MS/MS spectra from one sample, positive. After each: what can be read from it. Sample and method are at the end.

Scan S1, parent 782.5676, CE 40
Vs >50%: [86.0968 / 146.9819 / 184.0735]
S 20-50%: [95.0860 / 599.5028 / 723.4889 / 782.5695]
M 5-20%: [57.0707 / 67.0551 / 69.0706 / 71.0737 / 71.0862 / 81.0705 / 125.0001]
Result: Ion formula probably C42H82NNaO8P+. Likely class: Glycerophospholipids. Estimated probability 0.64. Eluted at 9.7 min.
Peaks: 782.5695 = C42H82NNaO8P+ precursor | 599.5028 = C37H68NaO4+ | 146.9819 = C2H5NaO4P+ | 95.0860 = C7H11+ | 86.0968 = C5H12N+ | 81.0705 = C6H9+ | 71.0862 = C5H11+ | 69.0706 = C5H9+ | 67.0551 = C5H7+ | 57.0707 = C4H9+

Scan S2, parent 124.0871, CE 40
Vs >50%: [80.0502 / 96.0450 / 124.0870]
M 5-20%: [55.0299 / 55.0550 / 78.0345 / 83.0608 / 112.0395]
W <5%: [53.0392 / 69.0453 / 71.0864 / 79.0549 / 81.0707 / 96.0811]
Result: Ion C6H10N3+, likely [M+H]+ of C6H9N3; structure open. Estimated probability 0.97. Eluted at 9.7 min.
Peaks: 124.0870 = C6H10N3+ precursor | 83.0608 = C4H7N2+ (loss of C2H3N) | 80.0502 = C5H6N+ (loss of CH4N2) | 78.0345 = C5H4N+ (loss of CH6N2) | 55.0550 = C4H7+ (loss of C2H3N3) | 55.0299 = C2H3N2+ (loss of C4H7N)
Candidates for C6H9N3 [M+H]+, with the chance of each: 12% benzene-1,3,5-triamine, Nc1cc(N)cc(N)c1 | 5% 2,5-dimethylpyrimidin-4-amine, Cc1ncc(C)c(N)n1 | 4% 2-amino-4,6-dimethylpyrimidine, Cc1cc(C)nc(N)n1 | 79% not listed

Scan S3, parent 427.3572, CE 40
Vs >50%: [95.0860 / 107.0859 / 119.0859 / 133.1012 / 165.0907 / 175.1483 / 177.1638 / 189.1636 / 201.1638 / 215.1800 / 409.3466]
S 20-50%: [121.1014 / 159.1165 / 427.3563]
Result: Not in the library, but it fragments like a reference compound (CC(=CCCC(C)C1CCC2(C)C3=CCC4C(C)(C)C(=O)CCC4(C)C3CCC12C)C(=O)O) offset by -27.9949 = -CO. Formula C29H46O2, [M+H]+. Treat the relationship as a lead only. Eluted at 9.7 min.
Peaks: 427.3563 = C29H47O2+ precursor | 409.3466 = C29H45O+ (loss of H2O) | 215.1800 = C16H23+ | 201.1638 = C15H21+ | 189.1636 = C14H21+ | 177.1638 = C13H21+ | 175.1483 = C13H19+ | 159.1165 = C12H15+ | 133.1012 = C10H13+ | 121.1014 = C9H13+ | 119.0859 = C9H11+ | 107.0859 = C8H11+ | 95.0860 = C7H11+

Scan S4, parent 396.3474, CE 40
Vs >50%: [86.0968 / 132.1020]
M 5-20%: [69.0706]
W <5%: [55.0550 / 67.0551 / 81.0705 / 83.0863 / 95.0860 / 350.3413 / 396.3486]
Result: Ion C24H46NO3+, likely [M+H]+ of C24H45NO3; structure open. Likely class: Carboxylic acids and derivatives. Estimated probability 0.97. Eluted at 9.7 min.
Peaks: 396.3486 = C24H46NO3+ precursor | 132.1020 = C6H14NO2+ | 95.0860 = C7H11+ | 86.0968 = C5H12N+ | 69.0706 = C5H9+

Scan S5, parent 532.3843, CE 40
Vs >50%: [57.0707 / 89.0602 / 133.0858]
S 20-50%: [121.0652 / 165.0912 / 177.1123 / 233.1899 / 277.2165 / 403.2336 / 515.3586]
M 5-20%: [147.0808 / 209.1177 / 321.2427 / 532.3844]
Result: The ion is C28H54NO8+. Likely class: Benzene and substituted derivatives. Estimated probability 0.99. Eluted at 9.8 min.
Peaks: 532.3844 = C28H54NO8+ precursor | 515.3586 = C28H51O8+ (loss of NH3) | 403.2336 = C20H35O8+ | 277.2165 = C18H29O2+ | 233.1899 = C16H25O+ | 209.1177 = C12H17O3+ | 165.0912 = C10H13O2+ | 147.0808 = C10H11O+ | 121.0652 = C8H9O+ | 57.0707 = C4H9+

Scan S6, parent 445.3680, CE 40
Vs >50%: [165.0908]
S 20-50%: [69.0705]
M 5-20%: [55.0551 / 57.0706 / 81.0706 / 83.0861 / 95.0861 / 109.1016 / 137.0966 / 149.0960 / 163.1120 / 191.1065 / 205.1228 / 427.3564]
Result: The ion is C29H49O3+. Likely class: Prenol lipids. Estimated probability 1.00. Eluted at 9.8 min.
Peaks: 205.1228 = C13H17O2+ | 191.1065 = C12H15O2+ | 165.0908 = C10H13O2+ | 163.1120 = C11H15O+ | 149.0960 = C10H13O+ | 137.0966 = C9H13O+ | 109.1016 = C8H13+ | 95.0861 = C7H11+ | 83.0861 = C6H11+ | 81.0706 = C6H9+ | 69.0705 = C5H9+ | 57.0706 = C4H9+ | 55.0551 = C4H7+

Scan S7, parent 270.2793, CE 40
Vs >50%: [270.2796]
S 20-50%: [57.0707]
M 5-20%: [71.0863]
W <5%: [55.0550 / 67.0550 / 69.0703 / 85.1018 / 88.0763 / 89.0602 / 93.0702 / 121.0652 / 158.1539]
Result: The ion is C17H36NO+. Estimated probability 1.00. Eluted at 9.8 min.
Peaks: 270.2796 = C17H36NO+ precursor | 158.1539 = C9H20NO+ | 88.0763 = C4H10NO+ | 85.1018 = C6H13+ | 71.0863 = C5H11+ | 69.0703 = C5H9+ | 57.0707 = C4H9+

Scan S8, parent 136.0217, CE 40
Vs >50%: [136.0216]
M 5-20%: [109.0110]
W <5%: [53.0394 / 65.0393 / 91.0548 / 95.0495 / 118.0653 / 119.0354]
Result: The ion is C7H6NS+. Likely class: Benzothiazoles. Estimated probability 1.00. Eluted at 10.0 min.
Peaks: 136.0216 = C7H6NS+ precursor | 109.0110 = C6H5S+ (loss of HCN) | 65.0393 = C5H5+ (loss of C2HNS)

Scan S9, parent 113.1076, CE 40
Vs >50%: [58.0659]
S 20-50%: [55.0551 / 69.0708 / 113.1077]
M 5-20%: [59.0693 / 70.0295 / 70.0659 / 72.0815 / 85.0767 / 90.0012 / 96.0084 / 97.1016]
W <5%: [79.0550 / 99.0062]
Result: The ion is C6H13N2+. Estimated probability 0.99. Eluted at 10.1 min.
Peaks: 113.1077 = C6H13N2+ precursor | 85.0767 = C4H9N2+ (loss of C2H4) | 72.0815 = C4H10N+ (loss of C2H3N) | 70.0659 = C4H8N+ (loss of C2H5N) | 69.0708 = C5H9+ (loss of CH4N2) | 58.0659 = C3H8N+ (loss of C3H5N) | 55.0551 = C4H7+ (loss of C2H6N2)

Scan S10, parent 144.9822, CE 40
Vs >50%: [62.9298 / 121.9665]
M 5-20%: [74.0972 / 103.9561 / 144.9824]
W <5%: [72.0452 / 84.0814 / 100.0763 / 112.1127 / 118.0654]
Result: No annotation. Eluted at 10.1 min.

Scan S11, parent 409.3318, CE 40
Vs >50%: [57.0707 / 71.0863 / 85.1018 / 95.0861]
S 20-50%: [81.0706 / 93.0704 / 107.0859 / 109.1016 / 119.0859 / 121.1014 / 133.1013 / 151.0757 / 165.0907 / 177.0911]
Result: Ion C25H45O4+, likely [M+H]+ of C25H44O4; structure open. Estimated probability 0.74. Eluted at 10.1 min.
Peaks: 177.0911 = C11H13O2+ | 165.0907 = C10H13O2+ | 151.0757 = C9H11O2+ | 133.1013 = C10H13+ | 121.1014 = C9H13+ | 119.0859 = C9H11+ | 109.1016 = C8H13+ | 107.0859 = C8H11+ | 95.0861 = C7H11+ | 93.0704 = C7H9+ | 85.1018 = C6H13+ | 81.0706 = C6H9+ | 71.0863 = C5H11+ | 57.0707 = C4H9+

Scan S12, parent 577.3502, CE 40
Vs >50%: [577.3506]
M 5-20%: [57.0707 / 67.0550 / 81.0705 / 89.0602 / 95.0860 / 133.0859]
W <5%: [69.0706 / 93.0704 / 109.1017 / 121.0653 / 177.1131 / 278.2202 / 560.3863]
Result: The ion is C34H50NaO6+. This ion alone may not settle the call. Estimated probability 0.92. Eluted at 10.2 min.
Peaks: 577.3506 = C34H50NaO6+ precursor | 121.0653 = C8H9O+ | 109.1017 = C8H13+ | 95.0860 = C7H11+ | 93.0704 = C7H9+ | 81.0705 = C6H9+ | 69.0706 = C5H9+ | 67.0550 = C5H7+ | 57.0707 = C4H9+

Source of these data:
Sample origin: Mus musculus
Instrument: ABI Sciex 5600 TripleTOF
Sample metadata: material: Feces; treatment: ovariectomy plus saline injection; chromatography: Reversed phase; ACQUITY UPLC BEH C18 (100 x 2.1mm,1.7um)
Data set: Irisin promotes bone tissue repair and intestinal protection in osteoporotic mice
